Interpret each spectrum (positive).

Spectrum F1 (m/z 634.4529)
large (over 15%): 71.0851 [C5H11+ from *CCCCC] 85.1007 [C6H13+ from *CCCCCC] 89.0593 [C4H9O2+ from *CCOCCO] 121.0643 [C8H9O+] 133.0855 [C6H13O3+ from *CCOCCOCCO] 165.0905 [C10H13O2+] 177.1118 [C8H17O4+ from *CCOCCOCCOCCO] 247.2050 [C17H27O+ from *CCOc1ccc(CCCCCCCCC)cc1] 291.2311 [C19H31O2+ from *CCOCCOc1ccc(CCCCCCCCC)cc1]. small (up to 15%): 87.0437 [C4H7O2+] 107.0699 [C4H11O3+ from *OCCOCCO] 135.0799 [C9H11O+] 147.0801 [C10H11O+] 149.0957 [C10H13O+] 163.1113 [C11H15O+] 184.0727 209.1167 [C12H17O3+] 273.2208 [C19H29O+].
Call: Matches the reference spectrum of Nonoxynol-9. Formula C33H60O10, ion [M+NH4]+, structure CCCCCCCCCc1ccc(OCCOCCOCCOCCOCCOCCOCCOCCOCCO)cc1. RT = 9.9 min

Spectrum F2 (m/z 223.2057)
large (over 15%): 223.2050 [precursor]. small (up to 15%): 69.0331 [C4H5O+ loss of C11H22] 69.0694 [C5H9+ loss of C10H18O] 83.0483 [C5H7O+ loss of C10H20] 111.0799 [C7H11O+ loss of C8H16] 125.0960 [C8H13O+ loss of C7H14] 139.1112 [C9H15O+ loss of C6H12] 149.1317 [C11H17+ loss of C4H10O] 151.1473 [C11H19+ loss of C4H8O] 153.1269 [C10H17O+ loss of C5H10] 163.1109 193.0635 195.1163 203.0486 205.1208 205.1947 [C15H25+ loss of H2O] 211.0525 217.0644.
Call: C15H27O+; most likely C15H26O as [M+H]+. No structure assigned. RT = 10.0 min

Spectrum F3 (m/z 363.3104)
large (over 15%): 71.0851 [C5H11+] 85.1007 [C6H13+] 89.0592 133.0855 195.1222 [C8H19O5+ loss of C12H24]. small (up to 15%): 57.0696 [C4H9+] 107.0698 [C4H11O3+] 130.0859 151.0961 [C6H15O4+] 177.1115.
Call: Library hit: 3,6,9,12-Tetraoxatetracosan-1-ol; C20H42O5; [M+H]+; C(CCCCC)CCCCCCOCCOCCOCCOCCO. Chain, branch and double-bond positions are not determined. RT = 10.2 min

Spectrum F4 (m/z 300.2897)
large (over 15%): 62.0596 [C2H8NO+] 90.0543 [C3H8NO2+] 99.9233 152.0217 173.1742 176.1060 272.2915 282.2787 [C18H36NO+ loss of H2O] 283.2613 [C18H35O2+ loss of NH3] 287.9972 300.2906 [precursor]. small (up to 15%): 68.0957 133.8709 154.0093 163.8442 165.8987 228.2318 [C14H30NO+ loss of C4H8O] 240.1449.
Call: [M+H]+ of NAE 16:0, C18H37NO2 (rule-based lipid annotation). RT = 10.2 min

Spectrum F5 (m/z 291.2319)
large (over 15%): 179.1060 [C11H15O2+ loss of C8H16] 235.1684 [C15H23O2+ loss of C4H8] 291.2309 [precursor].
Call: C19H31O2+; most likely C19H30O2 as [M+H]+. No structure assigned. RT = 10.2 min.
Chance of each structure for C19H30O2 [M+H]+: 0.10 1-(3,5-ditert-butyl-4-hydroxyphenyl)pentan-1-one, CCCCC(=O)c1cc(C(C)(C)C)c(O)c(C(C)(C)C)c1 | 0.90 other

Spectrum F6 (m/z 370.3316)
large (over 15%): 88.0752 [C4H10NO+] 106.0857 [C4H12NO2+] 309.2776 [C20H37O2+ loss of C2H7NO]. small (up to 15%): 352.3173 359.9970.
Call: Lipid FA 18:1 amide of diethanolamine (C22H43NO3, [M+H]+); chains and positions are not fixed. RT = 10.3 min

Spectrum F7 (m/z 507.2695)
large (over 15%): 176.9918 [C3H7NaO5P+] 195.0023 [C3H9NaO6P+] 313.2727 [C19H37O3+ loss of C3H8NaO6P] 415.2206 [C19H37NaO6P+ loss of C3H8O3] 507.2650 [precursor]. small (up to 15%): 269.0390 [C6H15NaO8P+] 353.2653 [C19H38NaO4+ loss of C3H7O5P] 433.2313 [C19H39NaO7P+ loss of C3H6O2] 489.2575 [C22H43NaO8P+ loss of H2O].
Call: Lipid LPG 16:0 (C22H45O9P, [M+Na]+); chains and positions are not fixed. RT = 10.3 min

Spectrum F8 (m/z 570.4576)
large (over 15%): 89.0592 [C4H9O2+] 133.0854 [C6H13O3+] 177.1115 [C8H17O4+]. small (up to 15%): 87.0434 107.0698 [C4H11O3+] 283.1741 [C12H27O7+] 327.1998 371.2263 [C16H35O9+ loss of C13H29N].
Call: C29H64NO9+; most likely C29H60O9 as [M+NH4]+. No structure assigned. Likely class: Organooxygen compounds. RT = 10.3 min.
Chance of each structure for C29H60O9 [M+NH4]+: 0.26 CCCCCCCCCCCC(C)OCCOCCOCCOCCOCCOCCOCCOCCO | 0.14 CCCCCCCCCCCCCOCCOCCOCCOCCOCCOCCOCCOCCO | 0.04 CCCCCCCCCCC(CC)OCCOCCOCCOCCOCCOCCOCCOCCO (in silico) | 0.03 CCCCCCC(CCCCCC)OCCOCCOCCOCCOCCOCCOCCOCCO (in silico) | 0.53 other

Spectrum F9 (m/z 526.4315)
large (over 15%): 89.0592 133.0853 177.1115 327.2001 [C14H31O8+ loss of C13H29N]. small (up to 15%): 107.0697 [C4H11O3+] 239.1478 [C10H23O6+] 283.1740 [C12H27O7+].
Call: C27H60NO8+; most likely C27H56O8 as [M+NH4]+. No structure assigned. Likely class: Organooxygen compounds. RT = 10.4 min.
Chance of each structure for C27H56O8 [M+NH4]+: 0.19 CCCCCCCCCCCCCOCCOCCOCCOCCOCCOCCOCCO | 0.10 CCCCCCCCCCCC(C)OCCOCCOCCOCCOCCOCCOCCO (in silico) | 0.71 other

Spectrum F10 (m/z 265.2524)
large (over 15%): 265.2517 [precursor]. small (up to 15%): 81.0694 [C6H9+ loss of C12H24O] 83.0850 [C6H11+ loss of C12H22O] 85.1007 [C6H13+ loss of C12H20O] 95.0851 [C7H11+ loss of C11H22O] 97.1005 [C7H13+ loss of C11H20O] 109.1004 [C8H13+ loss of C10H20O] 121.1004 [C9H13+ loss of C9H20O] 125.0956 [C8H13O+ loss of C10H20] 135.1163 [C10H15+ loss of C8H18O] 139.1111 [C9H15O+ loss of C9H18] 149.1315 [C11H17+ loss of C7H16O] 153.1266 [C10H17O+ loss of C8H16] 163.1479 [C12H19+ loss of C6H14O] 167.1425 [C11H19O+ loss of C7H14] 181.1582 [C12H21O+ loss of C6H12] 195.1738 [C13H23O+ loss of C5H10] 247.2409 [C18H31+ loss of H2O].
Call: The ion is C18H33O+. RT = 10.6 min

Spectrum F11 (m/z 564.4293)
large (over 15%): 124.0059 [C2H6NO3S+] 306.2090 [C15H32NO3S+] 309.2780 [C20H37O2+] 324.2194 [C15H34NO4S+]. small (up to 15%): 224.2360 503.2437 528.4069 [C30H58NO4S+ loss of 2 H2O].
Call: C30H62NO6S+; most likely C30H61NO6S as [M+H]+. No structure assigned. Likely class: Fatty Acyls. RT = 10.9 min.
Chance of each structure for C30H61NO6S [M+H]+: 0.13 CCCCCCCCCCCCCC(O)C(=O)NC(CS(=O)(=O)O)C(O)CCCCCCCCCCCC | 0.87 other

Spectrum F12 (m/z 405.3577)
large (over 15%): 71.0851 [C5H11+] 85.1007 [C6H13+] 89.0592 133.0854 195.1222 [C8H19O5+]. small (up to 15%): 57.0695 [C4H9+] 97.1004 107.0697 [C4H11O3+] 130.0860 151.0961 [C6H15O4+] 177.1118.
Call: C23H49O5+; most likely C23H48O5 as [M+H]+. No structure assigned. RT = 11.0 min.
Chance of each structure for C23H48O5 [M+H]+: 0.30 2-[2-[2-(2-pentadecoxyethoxy)ethoxy]ethoxy]ethanol, CCCCCCCCCCCCCCCOCCOCCOCCOCCO | 0.04 CC(C)CCCC(C)CCCC(C)CCOCCOCCOCCOCCO | 0.66 other

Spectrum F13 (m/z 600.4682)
large (over 15%): 85.1007 [C6H13+] 89.0593 [C4H9O2+] 133.0855 [C6H13O3+] 177.1118 [C8H17O4+]. small (up to 15%): 57.0695 [C4H9+] 71.0851 [C5H11+] 73.0645 [C4H9O+] 87.0436 [C4H7O2+] 95.0850 107.0696 [C4H11O3+] 117.0902 [C6H13O2+] 130.0857 221.1378 [C10H21O5+] 237.1108 257.2474 [C16H33O2+] 311.2944 425.3258 453.3575.
Call: Level 3: C30H62O10 | [M+NH4]+ | Polidocanol or isomer | CCCCCCCCCCCCOCCOCCOCCOCCOCCOCCOCCOCCOCCO The spectrum does not place double bonds or branches. RT = 11.0 min

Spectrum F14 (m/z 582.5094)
large (over 15%): 90.0545 [C3H8NO2+] 340.2836 [C20H38NO3+]. small (up to 15%): 81.0695 [C6H9+] 83.0852 95.0848 [C7H11+] 97.1008 [C7H13+] 109.1004 [C8H13+] 111.1162 [C8H15+] 121.1007 [C9H13+] 123.1165 135.1162 [C10H15+] 149.1321 233.2256 [C17H29+] 251.2359 [C17H31O+] 280.2629 [C18H34NO+] 308.2570 [C19H34NO2+] 358.2941 [C20H40NO4+].
Call: The ion is C35H68NO5+. Likely class: Carboxylic acids and derivatives. RT = 11.2 min

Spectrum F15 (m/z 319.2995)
large (over 15%): 81.0695 [C6H9+] 95.0851 [C7H11+] 109.1008 [C8H13+] 301.2885 [C22H37+ loss of H2O] 319.2988 [precursor]. small (up to 15%): 67.0539 [C5H7+] 83.0851 [C6H11+] 97.1007 [C7H13+] 121.1009 [C9H13+ loss of C13H26O] 123.1165 [C9H15+ loss of C13H24O] 135.1165 [C10H15+ loss of C12H24O] 137.1322 [C10H17+ loss of C12H22O] 147.1165 [C11H15+ loss of C11H24O] 149.1322 [C11H17+ loss of C11H22O] 151.1478 [C11H19+ loss of C11H20O] 161.1321 [C12H17+ loss of C10H22O] 165.1635 [C12H21+ loss of C10H18O] 302.2918.
Call: The ion is C22H39O+. RT = 11.4 min

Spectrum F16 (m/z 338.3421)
large (over 15%): 69.0696 81.0696 [C6H9+] 83.0852 [C6H11+] 95.0853 [C7H11+] 97.1009 [C7H13+] 100.0754 [C5H10NO+] 109.1009 [C8H13+] 111.1166 [C8H15+] 114.0911 [C6H12NO+] 128.1068 [C7H14NO+] 135.1167 [C10H15+] 149.1324 [C11H17+ loss of C11H27NO] 303.3044 [C22H39+ loss of H2O + NH3] 321.3148 [C22H41O+ loss of NH3] 338.3414 [precursor]. small (up to 15%): 121.1010 [C9H13+] 142.1225 [C8H16NO+ loss of C14H28] 163.1479 [C12H19+ loss of C10H25NO].
Call: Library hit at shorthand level: FA 22:1 amide | C22H43NO | [M+H]+. Belongs to fatty acid amide. RT = 11.5 min

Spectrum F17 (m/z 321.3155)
large (over 15%): 83.0851 [C6H11+] 97.1007 [C7H13+] 303.3040 [C22H39+ loss of H2O] 321.3142 [precursor]. small (up to 15%): 69.0695 [C5H9+] 81.0695 [C6H9+] 85.1007 [C6H13+] 95.0851 [C7H11+] 109.1007 [C8H13+] 111.1164 [C8H15+] 121.1008 [C9H13+] 123.1164 [C9H15+ loss of C13H26O] 125.1321 [C9H17+ loss of C13H24O] 135.1165 [C10H15+ loss of C12H26O] 137.1321 [C10H17+ loss of C12H24O] 149.1321 [C11H17+ loss of C11H24O] 163.1477 [C12H19+ loss of C10H22O] 304.3077.
Call: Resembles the [M+H-H2O]+ spectrum of FA 18:1 (m/z 265.2526); the precursor differs by +C4H8. 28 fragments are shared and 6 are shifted. Ion formula C22H41O+. Probably C4H8 more (longer chain); the site is not known. Treat the relationship as a lead only. May be an in-source fragment of F16. RT = 11.5 min

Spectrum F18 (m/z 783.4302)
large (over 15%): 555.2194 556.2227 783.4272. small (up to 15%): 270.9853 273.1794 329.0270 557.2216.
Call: Not annotated. RT = 12.2 min

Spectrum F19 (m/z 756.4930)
large (over 15%): 285.2415 [C17H33O3+] 495.4381 [C31H59O4+]. small (up to 15%): 95.0849 [C7H11+] 109.1006 191.0009 211.2050 [C14H27O+] 229.2161.
Call: SQDG 14:0_14:0, C37H70O12S, [M+NH4]+; sulfoquinovosyldiacylglycerol by its class-specific fragments. The spectrum gives chain length, not branching or attachment site. RT = 12.2 min

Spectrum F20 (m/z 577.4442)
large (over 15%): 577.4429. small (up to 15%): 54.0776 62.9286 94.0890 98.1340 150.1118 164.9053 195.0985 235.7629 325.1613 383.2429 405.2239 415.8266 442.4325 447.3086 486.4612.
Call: Unknown. RT = 13.1 min

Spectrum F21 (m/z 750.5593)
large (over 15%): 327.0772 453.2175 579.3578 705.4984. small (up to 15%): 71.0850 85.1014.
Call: Not annotated. RT = 13.2 min

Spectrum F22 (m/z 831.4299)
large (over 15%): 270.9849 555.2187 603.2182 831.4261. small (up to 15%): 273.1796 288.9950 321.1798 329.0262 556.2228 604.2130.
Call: No confident match or formula. RT = 13.6 min

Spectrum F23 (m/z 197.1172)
large (over 15%): 135.1163 [C10H15+ loss of CH2O3] 179.1060 [C11H15O2+ loss of H2O] 197.1164 [precursor]. small (up to 15%): 107.0853 [C8H11+ loss of C3H6O3] 109.0642 [C7H9O+ loss of C4H8O2] 112.9327 133.1006 [C10H13+ loss of CH2O2 + H2O] 137.0593 [C8H9O2+ loss of C3H8O] 137.0956 [C9H13O+ loss of C2H4O2] 139.0501 151.0744 [C9H11O2+ loss of C2H6O] 151.1109 [C10H15O+ loss of CH2O2] 155.0694 155.1062 161.0958 [C11H13O+ loss of 2 H2O] 169.1004 172.8749 179.0697.
Call: [M+H]+ of C11H16O3. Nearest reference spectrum Loliolide, CC12CC(O)CC(C)(C)C1=CC(=O)O2; the fit is partial, so an isomer is as likely. Class: Organoheterocyclic compounds > Benzofurans. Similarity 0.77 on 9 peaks. RT = 14.4 min

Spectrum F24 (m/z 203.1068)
large (over 15%): 161.0954 [C11H13O+ loss of C2H2O] 203.1056 [precursor]. small (up to 15%): 77.9898 133.1006 143.0852 [C11H11+ loss of C2H4O2] 147.0800 [C10H11O+ loss of C3H4O] 147.1155 157.1006 [C12H13+ loss of CH2O2] 159.1171 [C12H15+ loss of CO2] 161.0587 [C10H9O2+ loss of C3H6] 161.1313 175.0745 [C11H11O2+ loss of C2H4] 175.1109 [C12H15O+ loss of CO] 185.0583 185.0966 185.1327.
Call: The ion is C13H15O2+. RT = 14.9 min

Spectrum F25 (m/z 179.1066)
large (over 15%): 179.1059 [precursor]. small (up to 15%): 91.0541 [C7H7+ loss of C4H8O2] 105.0698 [C8H9+ loss of C3H6O2] 105.9274 107.0860 [C8H11+ loss of C3H4O2] 109.0652 [C7H9O+ loss of C4H6O] 119.0856 [C9H11+ loss of C2H4O2] 123.0808 [C8H11O+ loss of C3H4O] 133.0652 [C9H9O+ loss of C2H6O] 133.1010 [C10H13+ loss of CH2O2] 137.0595 [C8H9O2+ loss of C3H6] 137.0966 [C9H13O+ loss of C2H2O] 151.0753 [C9H11O2+ loss of C2H4] 151.1118 [C10H15O+ loss of CO] 155.9336 155.9737 161.0589 161.0956 [C11H13O+ loss of H2O].
Call: The ion is C11H15O2+. RT = 15.0 min

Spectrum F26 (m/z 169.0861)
large (over 15%): 109.0643 [C7H9O+ loss of C2H4O2] 123.0797 [C8H11O+ loss of CH2O2] 127.0747 [C7H11O2+ loss of C2H2O] 151.0750 [C9H11O2+ loss of H2O] 169.0848 [precursor]. small (up to 15%): 67.0051 80.8797 95.0847 [C7H11+ loss of C2H2O3] 109.0272 [C6H5O2+ loss of C3H8O] 111.0430 [C6H7O2+ loss of C3H6O] 116.1470 128.9721 141.0546 [C7H9O3+ loss of C2H4] 141.0900 [C8H13O2+ loss of CO] 151.0378 164.1145.
Call: C9H13O3+; most likely C9H12O3 as [M+H]+. No structure assigned. RT = 15.0 min.
Chance of each structure for C9H12O3 [M+H]+: 0.11 3-methyl-2-(3-oxobutyl)-2H-furan-5-one, CC(=O)CCC1OC(=O)C=C1C | 0.04 3,5-dimethyl-5-(2-oxopropyl)furan-2-one, CC(=O)CC1(C)C=C(C)C(=O)O1 | 0.03 8-oxaspiro[4.5]decane-7,9-dione, O=C1CC2(CCCC2)CC(=O)O1 | 0.82 other

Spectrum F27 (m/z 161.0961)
large (over 15%): 161.0953 [precursor]. small (up to 15%): 105.0328 [C7H5O+ loss of C4H8] 105.0693 [C8H9+ loss of C3H4O] 117.0691 [C9H9+ loss of C2H4O] 119.0847 [C9H11+ loss of C2H2O] 133.0642 [C9H9O+ loss of C2H4] 133.1005 [C10H13+ loss of CO] 137.9862 143.0845 [C11H11+ loss of H2O] 146.0720 [C10H10O+•].
Call: The ion is C11H13O+. May be an in-source fragment. RT = 15.0 min

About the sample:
Source given for the study: environmental samples
Acquired on: LTQ Orbitrap Elite
Setting: pier ocean water
Extract: PPL solid-phase extraction
Material: seawater or river water
Method: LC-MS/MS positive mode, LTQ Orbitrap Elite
Latitude and longitude as deposited: 32.87 N, 117.26 W
Study: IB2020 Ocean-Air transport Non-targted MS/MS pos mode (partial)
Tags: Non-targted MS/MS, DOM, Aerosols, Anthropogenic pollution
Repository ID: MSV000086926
